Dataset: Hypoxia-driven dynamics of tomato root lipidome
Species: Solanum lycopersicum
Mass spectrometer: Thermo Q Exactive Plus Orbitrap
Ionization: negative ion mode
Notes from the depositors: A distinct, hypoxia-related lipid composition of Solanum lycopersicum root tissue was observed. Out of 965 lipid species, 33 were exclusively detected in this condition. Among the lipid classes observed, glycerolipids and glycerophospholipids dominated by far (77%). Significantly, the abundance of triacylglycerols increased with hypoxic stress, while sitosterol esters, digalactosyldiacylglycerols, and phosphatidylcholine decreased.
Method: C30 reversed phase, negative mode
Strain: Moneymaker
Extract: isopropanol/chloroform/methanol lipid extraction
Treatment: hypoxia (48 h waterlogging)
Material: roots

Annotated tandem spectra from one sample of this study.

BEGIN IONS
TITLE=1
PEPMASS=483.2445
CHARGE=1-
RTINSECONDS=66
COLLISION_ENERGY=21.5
112.9839 4
305.1967 18 C15H29O6-
437.2387 100 C20H37O10- (loss of CH2O2)
END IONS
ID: Ion formula C21H39O12-; adduct and structure open. Likely class: Fatty Acyls. Confidence 1.00.

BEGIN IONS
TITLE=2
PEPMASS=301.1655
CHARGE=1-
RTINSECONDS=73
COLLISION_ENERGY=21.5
59.0124 15
101.0591 23
115.9193 4
141.0909 6
199.8506 11
211.1334 7 C12H19O3- (loss of C3H6O3)
211.1690 4
213.1514 5
237.1486 28 C14H21O3- (loss of CH2O2 + H2O)
255.1598 100 C14H23O4- (loss of CH2O2)
296.0122 5
301.1686 5 C15H25O6- (precursor)
END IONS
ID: Ion formula C15H25O6-; adduct and structure open. Confidence 0.99.

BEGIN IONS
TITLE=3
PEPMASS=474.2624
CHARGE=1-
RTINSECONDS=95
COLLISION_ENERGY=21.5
277.2170 100 C18H29O2-
474.2624 37 C23H41NO7P- (precursor)
END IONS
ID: [M-H]- of LPE 18:3, C23H42NO7P. Confidence 0.91.

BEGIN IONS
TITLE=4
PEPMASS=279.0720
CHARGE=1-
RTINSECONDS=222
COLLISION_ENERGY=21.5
85.0277 17
99.0072 31
111.0076 13
129.0183 100 C5H5O4-
138.1267 13
173.0083 44 C6H5O6-
206.8685 17
END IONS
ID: Ion formula C10H15O9-; adduct and structure open. Confidence 0.99.

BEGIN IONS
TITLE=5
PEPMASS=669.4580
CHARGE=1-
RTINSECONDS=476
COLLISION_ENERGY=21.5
125.0963 5 C8H13O-
187.0966 10 C9H15O4-
193.8191 3
230.0224 3
243.1231 4 C12H19O5-
255.2322 4 C16H31O2-
381.2796 3
413.2149 5
431.2282 8 C21H35O9-
464.3232 3
499.3646 19 C28H51O7-
562.6003 3
669.4575 100 C37H65O10- (precursor)
END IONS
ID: Ion formula C37H65O10-; adduct and structure open. Likely class: Glycerolipids. Confidence 0.99.

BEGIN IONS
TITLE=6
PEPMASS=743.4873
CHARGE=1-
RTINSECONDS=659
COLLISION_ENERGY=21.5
152.9947 7
255.2328 32 C16H31O2-
277.2172 57 C18H29O2-
391.2263 4 C19H36O6P-
465.2619 3 C22H42O8P-
483.2716 3 C22H44O9P-
743.4871 100 C40H72O10P- (precursor)
END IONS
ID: Likely formula C40H73O10P ([M-H]-, ion C40H72O10P-). Likely class: Glycerophospholipids. Confidence 1.00.

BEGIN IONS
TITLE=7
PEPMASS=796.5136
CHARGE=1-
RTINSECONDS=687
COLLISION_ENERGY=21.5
112.9842 6
279.2329 100 C18H31O2-
534.2891 6
796.5134 59 C43H75NO10P- (precursor)
END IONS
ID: Ion formula C43H75NO10P-; adduct and structure open. Likely class: Glycerophospholipids. Another ion of the same compound would help confirm this. Confidence 0.91.

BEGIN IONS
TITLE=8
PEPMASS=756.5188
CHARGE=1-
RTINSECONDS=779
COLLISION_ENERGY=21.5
127.1105 5
179.8863 6
269.2481 19 C17H33O2-
279.2332 82 C18H31O2-
293.2490 9 C19H33O2-
395.4819 6
756.5182 100 C41H75NO9P- (precursor)
END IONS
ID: Likely formula C41H76NO9P ([M-H]-, ion C41H75NO9P-). Confidence 0.71.

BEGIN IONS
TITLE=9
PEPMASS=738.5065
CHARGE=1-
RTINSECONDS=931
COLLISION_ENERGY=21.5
279.2330 100 C18H31O2-
476.2785 7 C23H43NO7P-
738.5085 27 C41H73NO8P- (precursor)
END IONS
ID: Likely formula C41H74NO8P ([M-H]-, ion C41H73NO8P-). Likely class: Glycerophospholipids. Confidence 0.97.

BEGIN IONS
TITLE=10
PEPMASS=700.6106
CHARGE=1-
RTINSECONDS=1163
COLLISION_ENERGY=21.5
61.9868 5
654.6041 100 C40H80NO5- (loss of CH2O2)
END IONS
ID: Ion formula C41H82NO7-; adduct and structure open. Likely class: Sphingolipids. Confidence 0.97.

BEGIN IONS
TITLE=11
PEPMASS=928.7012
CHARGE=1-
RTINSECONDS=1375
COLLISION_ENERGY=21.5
279.2329 61 C18H31O2-
381.3760 19
606.4556 4
868.6805 100 C50H95NO8P- (loss of C2H4O2)
END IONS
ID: Likely formula C51H98NO8P ([M+HCOO]-, ion C52H99NO10P-). Likely class: Glycerophospholipids. Confidence 1.00.
